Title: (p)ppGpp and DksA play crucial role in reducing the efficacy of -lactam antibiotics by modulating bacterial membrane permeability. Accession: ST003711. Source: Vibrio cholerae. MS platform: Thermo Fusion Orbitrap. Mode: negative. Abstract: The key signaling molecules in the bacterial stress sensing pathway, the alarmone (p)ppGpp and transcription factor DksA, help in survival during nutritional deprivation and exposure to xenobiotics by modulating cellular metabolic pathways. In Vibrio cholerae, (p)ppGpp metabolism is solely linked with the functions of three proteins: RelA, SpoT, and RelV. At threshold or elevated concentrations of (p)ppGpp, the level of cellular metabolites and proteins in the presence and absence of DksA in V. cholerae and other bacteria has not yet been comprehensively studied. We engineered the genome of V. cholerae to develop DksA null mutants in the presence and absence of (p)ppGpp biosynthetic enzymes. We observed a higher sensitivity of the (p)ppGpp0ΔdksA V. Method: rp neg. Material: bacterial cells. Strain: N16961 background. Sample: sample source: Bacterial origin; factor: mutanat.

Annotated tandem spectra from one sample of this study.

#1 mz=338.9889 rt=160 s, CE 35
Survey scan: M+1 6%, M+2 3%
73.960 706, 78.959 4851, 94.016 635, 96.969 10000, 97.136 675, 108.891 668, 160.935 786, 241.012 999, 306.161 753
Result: Ion C6H13O12P2-, likely [M-H]- of C6H14O12P2; structure open. Likely class: Organooxygen compounds. Confidence 0.96.
Annotated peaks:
- 241.012 C6H10O8P- (H3PO4 lost)
- 96.969 H2O4P-
- 78.959 O3P-
Structure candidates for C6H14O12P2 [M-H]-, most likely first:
- 0.30 Fosfructose, O=P(O)(O)OCC1OC(O)(COP(=O)(O)O)C(O)C1O
- 0.14 1,6-di-O-phosphono-fructose, O=C(COP(=O)(O)O)C(O)C(O)C(O)COP(=O)(O)O
- 0.13 Fructose 2,6-bisphosphate, O=P(O)(O)OCC1OC(CO)(OP(=O)(O)O)C(O)C1O
- 0.43 something else

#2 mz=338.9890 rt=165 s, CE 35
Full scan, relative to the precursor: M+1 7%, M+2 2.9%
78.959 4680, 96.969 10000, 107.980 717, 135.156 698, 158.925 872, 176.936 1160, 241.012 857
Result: Ion C6H13O12P2-, likely [M-H]- of C6H14O12P2; structure open. Confidence 0.99.
Annotated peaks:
- 241.012 C6H10O8P- (H3PO4 lost)
- 96.969 H2O4P-
- 78.959 O3P-
Structure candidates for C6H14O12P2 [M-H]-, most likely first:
- 0.30 Fosfructose, O=P(O)(O)OCC1OC(O)(COP(=O)(O)O)C(O)C1O
- 0.14 1,6-di-O-phosphono-fructose, O=C(COP(=O)(O)O)C(O)C(O)C(O)COP(=O)(O)O
- 0.13 Fructose 2,6-bisphosphate, O=P(O)(O)OCC1OC(CO)(OP(=O)(O)O)C(O)C1O
- 0.43 something else

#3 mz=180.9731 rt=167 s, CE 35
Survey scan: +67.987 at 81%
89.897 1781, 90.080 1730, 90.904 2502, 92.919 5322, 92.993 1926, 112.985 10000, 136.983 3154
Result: Ion formula C3HF3NaO4-; adduct and structure open. Another ion of the same compound would help confirm this. Confidence 0.96.
Annotated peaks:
- 136.983 C2HF3NaO2- (CO2 lost)
- 112.985 C2F3O2- (CHNaO2 lost)

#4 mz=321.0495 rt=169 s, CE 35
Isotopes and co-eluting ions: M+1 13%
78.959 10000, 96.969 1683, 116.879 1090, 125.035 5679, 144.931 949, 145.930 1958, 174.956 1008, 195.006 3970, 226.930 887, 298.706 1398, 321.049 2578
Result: Ion formula C10H14N2O8P-; adduct and structure open. Likely class: Pyrimidine nucleotides. Confidence 1.00.
Annotated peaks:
- 321.049 C10H14N2O8P- precursor
- 195.006 C5H8O6P-
- 125.035 C5H5N2O2-
- 96.969 H2O4P-
- 78.959 O3P-

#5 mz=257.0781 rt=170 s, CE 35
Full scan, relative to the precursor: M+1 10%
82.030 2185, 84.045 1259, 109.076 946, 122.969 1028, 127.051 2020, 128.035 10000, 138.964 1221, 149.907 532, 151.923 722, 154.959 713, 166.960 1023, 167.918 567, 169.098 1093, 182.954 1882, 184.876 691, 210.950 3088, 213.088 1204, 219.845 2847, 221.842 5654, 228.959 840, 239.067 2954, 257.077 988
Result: Ion formula C10H13N2O6-; adduct and structure open. Confidence 1.00.
Annotated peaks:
- 257.077 C10H13N2O6- precursor
- 239.067 C10H11N2O5- (H2O lost)
- 213.088 C9H13N2O4- (CO2 lost)
- 169.098 C8H13N2O2- (C2O4 lost)
- 128.035 C5H6NO3-
- 127.051 C5H7N2O2-
- 109.076 C6H9N2-
- 84.045 C4H6NO-
- 82.030 C4H4NO-

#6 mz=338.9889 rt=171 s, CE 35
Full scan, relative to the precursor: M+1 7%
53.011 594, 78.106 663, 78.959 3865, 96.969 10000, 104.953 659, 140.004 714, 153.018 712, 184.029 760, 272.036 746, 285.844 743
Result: Ion C6H13O12P2-, likely [M-H]- of C6H14O12P2; structure open. Confidence 0.97.
Annotated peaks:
- 96.969 H2O4P-
- 78.959 O3P-
Structure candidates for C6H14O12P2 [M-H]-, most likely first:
- 0.30 Fosfructose, O=P(O)(O)OCC1OC(O)(COP(=O)(O)O)C(O)C1O
- 0.13 Fructose 2,6-bisphosphate, O=P(O)(O)OCC1OC(CO)(OP(=O)(O)O)C(O)C1O
- 0.12 Glucose-1,6-diphosphate, O=P(O)(O)OCC1OC(OP(=O)(O)O)C(O)C(O)C1O
- 0.45 something else

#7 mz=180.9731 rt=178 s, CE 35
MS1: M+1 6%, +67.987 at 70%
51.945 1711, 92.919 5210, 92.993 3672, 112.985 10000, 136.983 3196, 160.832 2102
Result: Ion formula C3HF3NaO4-; adduct and structure open. Another ion of the same compound would help confirm this. Confidence 0.94.
Annotated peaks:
- 136.983 C2HF3NaO2- (CO2 lost)
- 112.985 C2F3O2- (CHNaO2 lost)

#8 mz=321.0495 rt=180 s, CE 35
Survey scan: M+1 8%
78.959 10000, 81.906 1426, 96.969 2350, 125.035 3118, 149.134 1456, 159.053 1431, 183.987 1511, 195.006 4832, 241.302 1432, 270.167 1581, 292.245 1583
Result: Ion formula C10H14N2O8P-; adduct and structure open. Confidence 1.00.
Annotated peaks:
- 195.006 C5H8O6P-
- 125.035 C5H5N2O2-
- 96.969 H2O4P-
- 78.959 O3P-

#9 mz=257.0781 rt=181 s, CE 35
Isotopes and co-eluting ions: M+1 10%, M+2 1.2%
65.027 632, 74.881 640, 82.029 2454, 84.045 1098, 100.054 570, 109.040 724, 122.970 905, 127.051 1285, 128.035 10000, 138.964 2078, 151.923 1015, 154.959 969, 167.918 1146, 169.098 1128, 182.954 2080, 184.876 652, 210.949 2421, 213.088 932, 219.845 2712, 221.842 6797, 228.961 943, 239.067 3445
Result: Ion formula C10H13N2O6-; adduct and structure open. Likely class: Carboxylic acids and derivatives. Confidence 1.00.
Annotated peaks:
- 239.067 C10H11N2O5- (H2O lost)
- 213.088 C9H13N2O4- (CO2 lost)
- 169.098 C8H13N2O2- (C2O4 lost)
- 128.035 C5H6NO3-
- 127.051 C5H7N2O2-
- 109.040 C5H5N2O-
- 84.045 C4H6NO-
- 82.029 C4H4NO-

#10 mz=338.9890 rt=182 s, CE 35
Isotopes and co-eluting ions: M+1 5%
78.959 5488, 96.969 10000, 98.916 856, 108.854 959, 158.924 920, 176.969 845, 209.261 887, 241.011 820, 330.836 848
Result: Ion C6H13O12P2-, likely [M-H]- of C6H14O12P2; structure open. Confidence 0.97.
Annotated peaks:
- 241.011 C6H10O8P- (H3PO4 lost)
- 96.969 H2O4P-
- 78.959 O3P-
Structure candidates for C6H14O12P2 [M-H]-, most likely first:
- 0.30 Fosfructose, O=P(O)(O)OCC1OC(O)(COP(=O)(O)O)C(O)C1O
- 0.14 1,6-di-O-phosphono-fructose, O=C(COP(=O)(O)O)C(O)C(O)C(O)COP(=O)(O)O
- 0.13 Fructose 2,6-bisphosphate, O=P(O)(O)OCC1OC(CO)(OP(=O)(O)O)C(O)C1O
- 0.43 something else

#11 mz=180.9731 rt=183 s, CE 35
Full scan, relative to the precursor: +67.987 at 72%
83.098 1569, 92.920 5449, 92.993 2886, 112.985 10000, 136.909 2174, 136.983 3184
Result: Ion formula C3HF3NaO4-; adduct and structure open. Another ion of the same compound would help confirm this. Confidence 0.92.
Annotated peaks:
- 136.983 C2HF3NaO2- (CO2 lost)
- 112.985 C2F3O2- (CHNaO2 lost)

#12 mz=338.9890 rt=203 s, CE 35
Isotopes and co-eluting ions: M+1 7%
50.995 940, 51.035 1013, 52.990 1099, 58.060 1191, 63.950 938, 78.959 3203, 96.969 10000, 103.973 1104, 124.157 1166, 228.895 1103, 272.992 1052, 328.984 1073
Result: Ion C6H13O12P2-, likely [M-H]- of C6H14O12P2; structure open. Confidence 0.92.
Annotated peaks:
- 96.969 H2O4P-
- 78.959 O3P-
Structure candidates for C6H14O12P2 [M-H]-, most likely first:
- 0.22 Fructose 2,6-bisphosphate, O=P(O)(O)OCC1OC(CO)(OP(=O)(O)O)C(O)C1O
- 0.15 Fosfructose, O=P(O)(O)OCC1OC(O)(COP(=O)(O)O)C(O)C1O
- 0.10 1,6-di-O-phosphono-fructose, O=C(COP(=O)(O)O)C(O)C(O)C(O)COP(=O)(O)O
- 0.06 Glucose-1,6-diphosphate, O=P(O)(O)OCC1OC(OP(=O)(O)O)C(O)C(O)C1O
- 0.47 something else

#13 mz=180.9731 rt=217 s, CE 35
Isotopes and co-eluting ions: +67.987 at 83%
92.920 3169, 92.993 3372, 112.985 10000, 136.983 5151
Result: Ion formula C3HF3NaO4-; adduct and structure open. Another ion of the same compound would help confirm this. Confidence 0.91.
Annotated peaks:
- 136.983 C2HF3NaO2- (CO2 lost)
- 112.985 C2F3O2- (CHNaO2 lost)

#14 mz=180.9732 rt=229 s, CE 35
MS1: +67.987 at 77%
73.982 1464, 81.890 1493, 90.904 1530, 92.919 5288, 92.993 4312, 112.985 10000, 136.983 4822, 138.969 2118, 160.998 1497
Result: Ion formula C3HF3NaO4-; adduct and structure open. Likely class: Carboxylic acids and derivatives. Another ion of the same compound would help confirm this. Confidence 0.92.
Annotated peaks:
- 136.983 C2HF3NaO2- (CO2 lost)
- 112.985 C2F3O2- (CHNaO2 lost)

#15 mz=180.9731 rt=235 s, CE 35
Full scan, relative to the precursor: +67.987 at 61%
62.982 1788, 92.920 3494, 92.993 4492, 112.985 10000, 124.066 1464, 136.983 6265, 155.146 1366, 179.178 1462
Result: Ion formula C3HF3NaO4-; adduct and structure open. Another ion of the same compound would help confirm this. Confidence 0.91.
Annotated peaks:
- 136.983 C2HF3NaO2- (CO2 lost)
- 112.985 C2F3O2- (CHNaO2 lost)

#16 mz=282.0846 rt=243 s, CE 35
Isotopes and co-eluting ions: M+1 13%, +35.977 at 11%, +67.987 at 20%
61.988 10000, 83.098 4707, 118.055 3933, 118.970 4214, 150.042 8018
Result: Ion formula C10H12N5O5-; adduct and structure open. Confidence 0.92.
Annotated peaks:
- 150.042 C5H4N5O-

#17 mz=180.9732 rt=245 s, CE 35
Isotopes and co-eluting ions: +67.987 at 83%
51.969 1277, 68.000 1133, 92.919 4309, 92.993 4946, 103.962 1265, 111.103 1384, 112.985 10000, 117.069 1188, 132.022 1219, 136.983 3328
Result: Ion formula C3HF3NaO4-; adduct and structure open. Another ion of the same compound would help confirm this. Confidence 0.92.
Annotated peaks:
- 136.983 C2HF3NaO2- (CO2 lost)
- 112.985 C2F3O2- (CHNaO2 lost)

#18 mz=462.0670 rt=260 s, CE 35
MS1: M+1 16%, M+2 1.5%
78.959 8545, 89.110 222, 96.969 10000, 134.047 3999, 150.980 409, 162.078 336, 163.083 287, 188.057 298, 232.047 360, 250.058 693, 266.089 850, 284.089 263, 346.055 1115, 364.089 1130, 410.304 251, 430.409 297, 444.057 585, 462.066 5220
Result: Best structure, with high confidence: N(6)-(1,2-dicarboxyethyl)-AMP, O=C(O)CC(Nc1ncnc2c1ncn2C1OC(COP(=O)(O)O)C(O)C1O)C(=O)O (C14H18N5O11P, [M-H]-). Confidence 0.93.
Annotated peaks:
- 462.066 C14H17N5O11P- precursor
- 444.057 C14H15N5O10P- (H2O lost)
- 364.089 C14H14N5O7- (H3PO4 lost)
- 346.055 C10H13N5O7P-
- 266.089 C10H12N5O4-
- 250.058 C9H8N5O4-
- 150.980 C3H4O5P-
- 134.047 C5H4N5- deprotonated adenine
- 96.969 H2O4P- dihydrogen phosphate
- 78.959 O3P- metaphosphate
Structure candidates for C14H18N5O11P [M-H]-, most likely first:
- 0.93 N(6)-(1,2-dicarboxyethyl)-AMP, O=C(O)CC(Nc1ncnc2c1ncn2C1OC(COP(=O)(O)O)C(O)C1O)C(=O)O
- 0.07 something else

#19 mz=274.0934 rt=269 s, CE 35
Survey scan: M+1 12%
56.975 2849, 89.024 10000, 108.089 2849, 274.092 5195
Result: Ion formula C11H16NO7-; adduct and structure open. Confidence 0.96.
Annotated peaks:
- 274.092 C11H16NO7- precursor
- 89.024 C3H5O3-
Structure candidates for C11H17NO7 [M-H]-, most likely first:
- 0.42 CC(O)=NC1C2OCC(O2)C(O)C1OC(C)C(=O)O
- 0.04 CC(=O)NC1C2COC(O2)C(O)C1OC(C)C(=O)O
- 0.54 something else

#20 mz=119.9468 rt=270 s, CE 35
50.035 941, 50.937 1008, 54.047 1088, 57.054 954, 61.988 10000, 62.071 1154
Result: No confident match or formula.

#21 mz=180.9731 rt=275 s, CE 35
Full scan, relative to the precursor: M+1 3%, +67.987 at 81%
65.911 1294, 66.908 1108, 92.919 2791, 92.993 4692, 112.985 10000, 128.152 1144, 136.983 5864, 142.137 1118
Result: Ion formula C3HF3NaO4-; adduct and structure open. Another ion of the same compound would help confirm this. Confidence 0.91.
Annotated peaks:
- 136.983 C2HF3NaO2- (CO2 lost)
- 112.985 C2F3O2- (CHNaO2 lost)

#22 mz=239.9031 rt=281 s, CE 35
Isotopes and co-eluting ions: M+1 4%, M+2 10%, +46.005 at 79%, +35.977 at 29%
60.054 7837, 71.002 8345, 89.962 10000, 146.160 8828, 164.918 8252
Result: No annotation.

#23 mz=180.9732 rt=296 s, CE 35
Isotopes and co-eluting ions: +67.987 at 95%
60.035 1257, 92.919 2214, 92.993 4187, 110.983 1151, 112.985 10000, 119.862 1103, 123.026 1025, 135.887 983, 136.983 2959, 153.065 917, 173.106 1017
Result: Ion formula C3HF3NaO4-; adduct and structure open. Another ion of the same compound would help confirm this. Confidence 0.92.
Annotated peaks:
- 136.983 C2HF3NaO2- (CO2 lost)
- 112.985 C2F3O2- (CHNaO2 lost)

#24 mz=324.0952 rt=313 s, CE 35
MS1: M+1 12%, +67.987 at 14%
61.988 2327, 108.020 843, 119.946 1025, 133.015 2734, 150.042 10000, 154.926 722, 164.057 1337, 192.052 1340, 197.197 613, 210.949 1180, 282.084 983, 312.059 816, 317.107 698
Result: Ion formula C12H14N5O6-; adduct and structure open. Confidence 0.98.
Annotated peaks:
- 282.084 C10H12N5O5- (C2H2O lost)
- 192.052 C7H6N5O2-
- 164.057 C6H6N5O-
- 150.042 C5H4N5O-
- 108.020 C4H2N3O-

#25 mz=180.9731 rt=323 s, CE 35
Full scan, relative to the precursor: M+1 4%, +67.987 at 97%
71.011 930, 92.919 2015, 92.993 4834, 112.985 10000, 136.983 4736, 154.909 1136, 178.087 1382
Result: Ion formula C3HF3NaO4-; adduct and structure open. Another ion of the same compound would help confirm this. Confidence 0.91.
Annotated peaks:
- 136.983 C2HF3NaO2- (CO2 lost)
- 112.985 C2F3O2- (CHNaO2 lost)
